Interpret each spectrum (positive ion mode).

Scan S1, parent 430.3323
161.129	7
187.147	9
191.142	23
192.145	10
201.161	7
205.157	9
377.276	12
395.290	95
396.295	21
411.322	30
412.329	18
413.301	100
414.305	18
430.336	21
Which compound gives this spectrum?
Likely formula C27H40O3 ([M+NH4]+, ion C27H44NO3+). Estimated probability 0.95. Retention 8.6 min.
Annotated peaks: 187.147 C14H19+; 191.142 C13H19O+; 205.157 C14H21O+; 395.290 C27H39O2+ (loss of H2O + NH3); 413.301 C27H41O3+ (loss of NH3)

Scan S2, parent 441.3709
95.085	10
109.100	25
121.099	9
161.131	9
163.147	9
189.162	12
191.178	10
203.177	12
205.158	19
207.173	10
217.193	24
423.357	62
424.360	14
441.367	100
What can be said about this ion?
Composition C30H49O2+; not identified further. Estimated probability 1.00. Retention 8.6 min.
Annotated peaks: 95.085 C7H11+; 109.100 C8H13+; 163.147 C12H19+; 205.158 C14H21O+; 207.173 C14H23O+; 423.357 C30H47O+ (loss of H2O); 441.367 C30H49O2+ (precursor)

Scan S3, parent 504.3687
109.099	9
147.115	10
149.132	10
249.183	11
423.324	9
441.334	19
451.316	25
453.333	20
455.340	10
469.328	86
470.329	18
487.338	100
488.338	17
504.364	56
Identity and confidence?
Likely formula C30H46O5 ([M+NH4]+, ion C30H50NO5+). Estimated probability 0.94. Retention 8.6 min.
Annotated peaks: 109.099 C8H13+; 147.115 C11H15+; 249.183 C16H25O2+; 423.324 C29H43O2+ (loss of CH7NO3); 441.334 C29H45O3+ (loss of CH5NO2); 451.316 C30H43O3+ (loss of 2 H2O + NH3); 469.328 C30H45O4+ (loss of H2O + NH3); 487.338 C30H47O5+ (loss of NH3); 488.338 C29H46NO5+ (loss of CH4); 504.364 C30H50NO5+ (precursor)

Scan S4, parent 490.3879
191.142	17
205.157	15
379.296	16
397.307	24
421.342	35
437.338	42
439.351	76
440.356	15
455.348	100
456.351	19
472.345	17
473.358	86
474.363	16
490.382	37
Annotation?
Likely formula C30H48O4 ([M+NH4]+, ion C30H52NO4+). Estimated probability 0.97. Retention 8.6 min.
Annotated peaks: 191.142 C13H19O+; 205.157 C14H21O+; 379.296 C27H39O+ (loss of C3H13NO3); 397.307 C27H41O2+ (loss of C3H11NO2); 437.338 C30H45O2+ (loss of 2 H2O + NH3); 455.348 C30H47O3+ (loss of H2O + NH3); 473.358 C30H49O4+ (loss of NH3)

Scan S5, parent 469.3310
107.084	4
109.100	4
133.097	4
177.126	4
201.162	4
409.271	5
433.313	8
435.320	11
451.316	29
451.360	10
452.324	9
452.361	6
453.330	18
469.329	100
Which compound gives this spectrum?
Composition C30H45O4+; not identified further. Estimated probability 1.00. Retention 8.6 min.
Annotated peaks: 107.084 C8H11+; 109.100 C8H13+; 177.126 C12H17O+; 201.162 C15H21+; 409.271 C27H37O3+ (loss of C3H8O); 433.313 C30H41O2+ (loss of 2 H2O); 451.316 C30H43O3+ (loss of H2O); 469.329 C30H45O4+ (precursor)

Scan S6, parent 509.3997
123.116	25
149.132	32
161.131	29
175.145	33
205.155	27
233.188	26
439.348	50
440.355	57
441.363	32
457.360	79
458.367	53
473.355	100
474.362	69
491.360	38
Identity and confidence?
Unknown. Retention 8.7 min.

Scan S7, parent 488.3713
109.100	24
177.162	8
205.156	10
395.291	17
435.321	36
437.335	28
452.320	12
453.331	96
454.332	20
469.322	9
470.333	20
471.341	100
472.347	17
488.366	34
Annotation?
Likely formula C30H46O4 ([M+NH4]+, ion C30H50NO4+). Estimated probability 0.95. Retention 8.7 min.
Annotated peaks: 109.100 C8H13+; 205.156 C14H21O+; 395.291 C27H39O2+ (loss of C3H11NO2); 435.321 C30H43O2+ (loss of 2 H2O + NH3); 453.331 C30H45O3+ (loss of H2O + NH3); 471.341 C30H47O4+ (loss of NH3)

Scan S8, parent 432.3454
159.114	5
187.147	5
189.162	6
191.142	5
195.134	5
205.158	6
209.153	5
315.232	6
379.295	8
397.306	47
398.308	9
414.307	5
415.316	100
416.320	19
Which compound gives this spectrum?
Likely formula C27H42O3 ([M+NH4]+, ion C27H46NO3+). Estimated probability 0.98. Retention 8.8 min.
Annotated peaks: 187.147 C14H19+; 191.142 C13H19O+; 205.158 C14H21O+; 209.153 C13H21O2+; 315.232 C21H31O2+ (loss of C6H15NO); 379.295 C27H39O+ (loss of 2 H2O + NH3); 397.306 C27H41O2+ (loss of H2O + NH3); 415.316 C27H43O3+ (loss of NH3)

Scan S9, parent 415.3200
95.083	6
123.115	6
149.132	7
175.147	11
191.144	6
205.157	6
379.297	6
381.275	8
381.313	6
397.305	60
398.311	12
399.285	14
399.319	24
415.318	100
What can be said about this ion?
Composition C27H43O3+; not identified further. Estimated probability 0.97. Retention 8.8 min.
Annotated peaks: 123.115 C9H15+; 175.147 C13H19+; 191.144 C13H19O+; 205.157 C14H21O+; 379.297 C27H39O+ (loss of 2 H2O); 381.275 C26H37O2+ (loss of CH6O); 397.305 C27H41O2+ (loss of H2O); 399.285 C26H39O3+ (loss of CH4); 415.318 C27H43O3+ (precursor)

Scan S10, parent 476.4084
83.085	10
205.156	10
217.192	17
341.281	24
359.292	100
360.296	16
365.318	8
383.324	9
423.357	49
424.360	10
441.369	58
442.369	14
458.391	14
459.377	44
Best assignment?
Likely formula C30H50O3 ([M+NH4]+, ion C30H54NO3+). Estimated probability 0.93. Retention 8.8 min.
Annotated peaks: 83.085 C6H11+; 205.156 C14H21O+; 359.292 C24H39O2+ (loss of C6H15NO); 365.318 C27H41+ (loss of C3H13NO3); 423.357 C30H47O+ (loss of 2 H2O + NH3); 441.369 C30H49O2+ (loss of H2O + NH3); 442.369 C29H48NO2+ (loss of CH6O); 459.377 C30H51O3+ (loss of NH3)

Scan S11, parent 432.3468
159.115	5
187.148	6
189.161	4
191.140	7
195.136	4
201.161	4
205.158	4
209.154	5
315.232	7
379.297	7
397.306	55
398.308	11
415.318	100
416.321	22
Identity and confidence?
Composition C27H46NO3+; not identified further. Estimated probability 1.00. Retention 8.8 min.
Annotated peaks: 159.115 C12H15+; 187.148 C14H19+; 195.136 C12H19O2+; 205.158 C14H21O+; 209.154 C13H21O2+; 315.232 C21H31O2+ (loss of C6H15NO); 379.297 C27H39O+ (loss of 2 H2O + NH3); 397.306 C27H41O2+ (loss of H2O + NH3); 415.318 C27H43O3+ (loss of NH3)

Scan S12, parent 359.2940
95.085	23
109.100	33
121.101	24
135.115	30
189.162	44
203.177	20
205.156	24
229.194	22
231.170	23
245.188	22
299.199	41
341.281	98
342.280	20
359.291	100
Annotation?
Composition C24H39O2+; not identified further. Estimated probability 1.00. Retention 8.8 min.
Annotated peaks: 95.085 C7H11+; 109.100 C8H13+; 135.115 C10H15+; 205.156 C14H21O+ (loss of C10H18O); 229.194 C17H25+ (loss of C7H14O2); 245.188 C17H25O+ (loss of C7H14O); 341.281 C24H37O+ (loss of H2O); 359.291 C24H39O2+ (precursor)

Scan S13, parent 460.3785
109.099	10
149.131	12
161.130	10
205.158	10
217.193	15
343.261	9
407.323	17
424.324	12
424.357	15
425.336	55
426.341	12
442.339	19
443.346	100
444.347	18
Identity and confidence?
Likely formula C29H46O3 ([M+NH4]+, ion C29H50NO3+). Estimated probability 0.96. Retention 8.8 min.
Annotated peaks: 109.099 C8H13+; 205.158 C14H21O+; 343.261 C23H35O2+ (loss of C6H15NO); 424.357 C29H46NO+ (loss of 2 H2O); 425.336 C29H45O2+ (loss of H2O + NH3); 443.346 C29H47O3+ (loss of NH3)

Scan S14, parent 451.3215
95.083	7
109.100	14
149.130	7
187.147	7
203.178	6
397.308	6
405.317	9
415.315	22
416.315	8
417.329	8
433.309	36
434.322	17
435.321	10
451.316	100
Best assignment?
Composition C30H43O3+; not identified further. This ion alone may not settle the call. Estimated probability 0.93. Retention 8.9 min.
Annotated peaks: 109.100 C8H13+; 187.147 C14H19+; 397.308 C27H41O2+ (loss of C3H2O); 405.317 C29H41O+ (loss of CH2O2); 433.309 C30H41O2+ (loss of H2O); 451.316 C30H43O3+ (precursor)

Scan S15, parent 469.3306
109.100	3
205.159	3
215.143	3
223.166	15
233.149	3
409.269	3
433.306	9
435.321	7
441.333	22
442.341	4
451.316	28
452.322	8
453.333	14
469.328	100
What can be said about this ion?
Composition C30H45O4+; not identified further. Estimated probability 1.00. Retention 8.9 min.
Annotated peaks: 109.100 C8H13+; 205.159 C14H21O+; 215.143 C15H19O+; 409.269 C27H37O3+ (loss of C3H8O); 433.306 C30H41O2+ (loss of 2 H2O); 441.333 C29H45O3+ (loss of CO); 451.316 C30H43O3+ (loss of H2O); 469.328 C30H45O4+ (precursor)

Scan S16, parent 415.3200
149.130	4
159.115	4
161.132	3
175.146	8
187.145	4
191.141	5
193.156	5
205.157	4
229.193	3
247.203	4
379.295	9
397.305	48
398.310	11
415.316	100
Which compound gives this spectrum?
Composition C27H43O3+; not identified further. Estimated probability 1.00. Retention 8.9 min.
Annotated peaks: 159.115 C12H15+; 175.146 C13H19+; 191.141 C13H19O+; 193.156 C13H21O+; 205.157 C14H21O+; 229.193 C17H25+ (loss of C10H18O3); 247.203 C17H27O+ (loss of C10H16O2); 379.295 C27H39O+ (loss of 2 H2O); 397.305 C27H41O2+ (loss of H2O); 415.316 C27H43O3+ (precursor)

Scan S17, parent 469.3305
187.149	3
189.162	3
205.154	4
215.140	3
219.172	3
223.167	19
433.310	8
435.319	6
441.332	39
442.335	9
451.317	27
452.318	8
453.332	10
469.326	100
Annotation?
Composition C30H45O4+; not identified further. Estimated probability 1.00. Retention 8.9 min.
Annotated peaks: 187.149 C14H19+; 215.140 C15H19O+; 219.172 C15H23O+; 223.167 C14H23O2+; 433.310 C30H41O2+ (loss of 2 H2O); 441.332 C29H45O3+ (loss of CO); 451.317 C30H43O3+ (loss of H2O); 469.326 C30H45O4+ (precursor)

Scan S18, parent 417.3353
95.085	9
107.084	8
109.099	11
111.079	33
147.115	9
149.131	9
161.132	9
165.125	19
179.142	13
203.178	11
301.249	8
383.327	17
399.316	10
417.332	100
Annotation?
Composition C27H45O3+; not identified further. Estimated probability 1.00. Retention 9.0 min.
Annotated peaks: 95.085 C7H11+; 107.084 C8H11+; 109.099 C8H13+; 111.079 C7H11O+; 147.115 C11H15+; 165.125 C11H17O+; 179.142 C12H19O+; 301.249 C21H33O+ (loss of C6H12O2); 417.332 C27H45O3+ (precursor)

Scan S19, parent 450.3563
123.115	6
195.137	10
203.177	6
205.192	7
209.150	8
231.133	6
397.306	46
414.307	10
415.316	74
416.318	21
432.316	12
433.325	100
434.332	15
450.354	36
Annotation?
Likely formula C27H44O4 ([M+NH4]+, ion C27H48NO4+). Estimated probability 0.95. Retention 9.0 min.
Annotated peaks: 123.115 C9H15+; 195.137 C12H19O2+; 397.306 C27H41O2+ (loss of 2 H2O + NH3); 415.316 C27H43O3+ (loss of H2O + NH3); 433.325 C27H45O4+ (loss of NH3); 450.354 C27H48NO4+ (precursor)

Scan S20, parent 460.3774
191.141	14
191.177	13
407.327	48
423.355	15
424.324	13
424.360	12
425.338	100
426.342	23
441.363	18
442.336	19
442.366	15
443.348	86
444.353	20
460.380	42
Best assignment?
Composition C29H50NO3+; not identified further. Estimated probability 1.00. Retention 9.0 min.
Annotated peaks: 191.141 C13H19O+; 407.327 C29H43O+ (loss of 2 H2O + NH3); 424.360 C29H46NO+ (loss of 2 H2O); 425.338 C29H45O2+ (loss of H2O + NH3); 442.366 C29H48NO2+ (loss of H2O); 443.348 C29H47O3+ (loss of NH3); 460.380 C29H50NO3+ (precursor)

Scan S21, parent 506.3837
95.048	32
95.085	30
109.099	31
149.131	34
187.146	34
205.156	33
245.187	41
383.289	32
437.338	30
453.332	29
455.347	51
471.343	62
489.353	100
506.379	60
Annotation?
Likely formula C30H48O5 ([M+NH4]+, ion C30H52NO5+). Estimated probability 0.93. Retention 9.0 min.
Annotated peaks: 95.048 C6H7O+; 95.085 C7H11+; 109.099 C8H13+; 187.146 C14H19+; 245.187 C17H25O+; 453.332 C30H45O3+ (loss of 2 H2O + NH3); 471.343 C30H47O4+ (loss of H2O + NH3); 489.353 C30H49O5+ (loss of NH3); 506.379 C30H52NO5+ (precursor)

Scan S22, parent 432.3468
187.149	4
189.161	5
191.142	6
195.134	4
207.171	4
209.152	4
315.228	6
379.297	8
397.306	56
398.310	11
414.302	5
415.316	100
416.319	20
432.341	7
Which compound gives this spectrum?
Likely formula C27H42O3 ([M+NH4]+, ion C27H46NO3+). Estimated probability 0.94. Retention 9.1 min.
Annotated peaks: 187.149 C14H19+; 191.142 C13H19O+; 209.152 C13H21O2+; 315.228 C21H31O2+ (loss of C6H15NO); 379.297 C27H39O+ (loss of 2 H2O + NH3); 397.306 C27H41O2+ (loss of H2O + NH3); 415.316 C27H43O3+ (loss of NH3)

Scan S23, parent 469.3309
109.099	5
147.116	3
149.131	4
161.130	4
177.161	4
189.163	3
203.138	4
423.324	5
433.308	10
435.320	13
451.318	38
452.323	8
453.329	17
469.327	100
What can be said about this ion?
Composition C30H45O4+; not identified further. Estimated probability 1.00. Retention 9.1 min.
Annotated peaks: 109.099 C8H13+; 147.116 C11H15+; 423.324 C29H43O2+ (loss of CH2O2); 433.308 C30H41O2+ (loss of 2 H2O); 451.318 C30H43O3+ (loss of H2O); 469.327 C30H45O4+ (precursor)

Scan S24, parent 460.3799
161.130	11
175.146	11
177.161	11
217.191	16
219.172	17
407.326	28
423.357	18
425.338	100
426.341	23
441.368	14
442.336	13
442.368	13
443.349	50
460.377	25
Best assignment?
Likely formula C29H46O3 ([M+NH4]+, ion C29H50NO3+). Estimated probability 0.96. Retention 9.1 min.
Annotated peaks: 219.172 C15H23O+; 407.326 C29H43O+ (loss of 2 H2O + NH3); 425.338 C29H45O2+ (loss of H2O + NH3); 442.368 C29H48NO2+ (loss of H2O); 443.349 C29H47O3+ (loss of NH3); 460.377 C29H50NO3+ (precursor)

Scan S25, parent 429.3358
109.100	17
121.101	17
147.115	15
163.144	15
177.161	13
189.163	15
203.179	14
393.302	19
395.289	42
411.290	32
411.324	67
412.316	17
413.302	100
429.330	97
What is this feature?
Composition C28H45O3+; not identified further. Estimated probability 0.95. Retention 9.2 min.
Annotated peaks: 109.100 C8H13+; 147.115 C11H15+; 395.289 C27H39O2+ (loss of CH6O); 411.324 C28H43O2+ (loss of H2O); 413.302 C27H41O3+ (loss of CH4)

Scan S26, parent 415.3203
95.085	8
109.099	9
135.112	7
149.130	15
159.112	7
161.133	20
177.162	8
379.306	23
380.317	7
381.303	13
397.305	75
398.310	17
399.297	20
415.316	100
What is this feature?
Composition C27H43O3+; not identified further. Estimated probability 0.98. Retention 9.2 min.
Annotated peaks: 95.085 C7H11+; 109.099 C8H13+; 397.305 C27H41O2+ (loss of H2O); 415.316 C27H43O3+ (precursor)

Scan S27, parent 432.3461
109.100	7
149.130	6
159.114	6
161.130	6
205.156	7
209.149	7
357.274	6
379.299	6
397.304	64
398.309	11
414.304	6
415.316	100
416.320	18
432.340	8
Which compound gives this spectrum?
Likely formula C27H42O3 ([M+NH4]+, ion C27H46NO3+). Estimated probability 0.98. Retention 9.2 min.
Annotated peaks: 109.100 C8H13+; 357.274 C24H37O2+ (loss of C3H9NO); 379.299 C27H39O+ (loss of 2 H2O + NH3); 415.316 C27H43O3+ (loss of NH3)

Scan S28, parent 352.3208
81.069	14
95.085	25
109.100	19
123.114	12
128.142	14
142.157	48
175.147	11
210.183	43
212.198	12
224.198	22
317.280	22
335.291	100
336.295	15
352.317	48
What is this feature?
Composition C22H42NO2+; not identified further. Estimated probability 0.95. Retention 9.3 min.
Annotated peaks: 81.069 C6H9+; 95.085 C7H11+; 109.100 C8H13+; 128.142 C8H18N+; 142.157 C9H20N+; 175.147 C13H19+ (loss of C9H23NO2); 210.183 C13H24NO+ (loss of C9H18O); 212.198 C13H26NO+ (loss of C9H16O); 224.198 C14H26NO+ (loss of C8H16O); 317.280 C22H37O+ (loss of H2O + NH3); 335.291 C22H39O2+ (loss of NH3); 352.317 C22H42NO2+ (precursor)

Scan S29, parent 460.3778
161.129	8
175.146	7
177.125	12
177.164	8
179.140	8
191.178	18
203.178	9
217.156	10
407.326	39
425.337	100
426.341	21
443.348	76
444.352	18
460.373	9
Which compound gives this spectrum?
Likely formula C29H46O3 ([M+NH4]+, ion C29H50NO3+). Estimated probability 0.95. Retention 9.3 min.
Annotated peaks: 175.146 C13H19+; 217.156 C15H21O+; 407.326 C29H43O+ (loss of 2 H2O + NH3); 425.337 C29H45O2+ (loss of H2O + NH3); 443.348 C29H47O3+ (loss of NH3); 460.373 C29H50NO3+ (precursor)

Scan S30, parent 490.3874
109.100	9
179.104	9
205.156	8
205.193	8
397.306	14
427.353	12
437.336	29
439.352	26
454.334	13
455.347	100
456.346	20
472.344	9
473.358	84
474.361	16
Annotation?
Composition C30H52NO4+; not identified further. Estimated probability 1.00. Retention 9.3 min.
Annotated peaks: 109.100 C8H13+; 179.104 C11H15O2+; 397.306 C27H41O2+ (loss of C3H11NO2); 427.353 C29H47O2+ (loss of CH5NO2); 437.336 C30H45O2+ (loss of 2 H2O + NH3); 455.347 C30H47O3+ (loss of H2O + NH3); 456.346 C29H46NO3+ (loss of CH6O); 473.358 C30H49O4+ (loss of NH3)

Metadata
Organism or sample type: Euphorbia platyclada
Instrument: Maxis II q-TOF
Preparation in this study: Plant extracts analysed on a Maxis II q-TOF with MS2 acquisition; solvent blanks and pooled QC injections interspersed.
Project: Various plant parts
Repository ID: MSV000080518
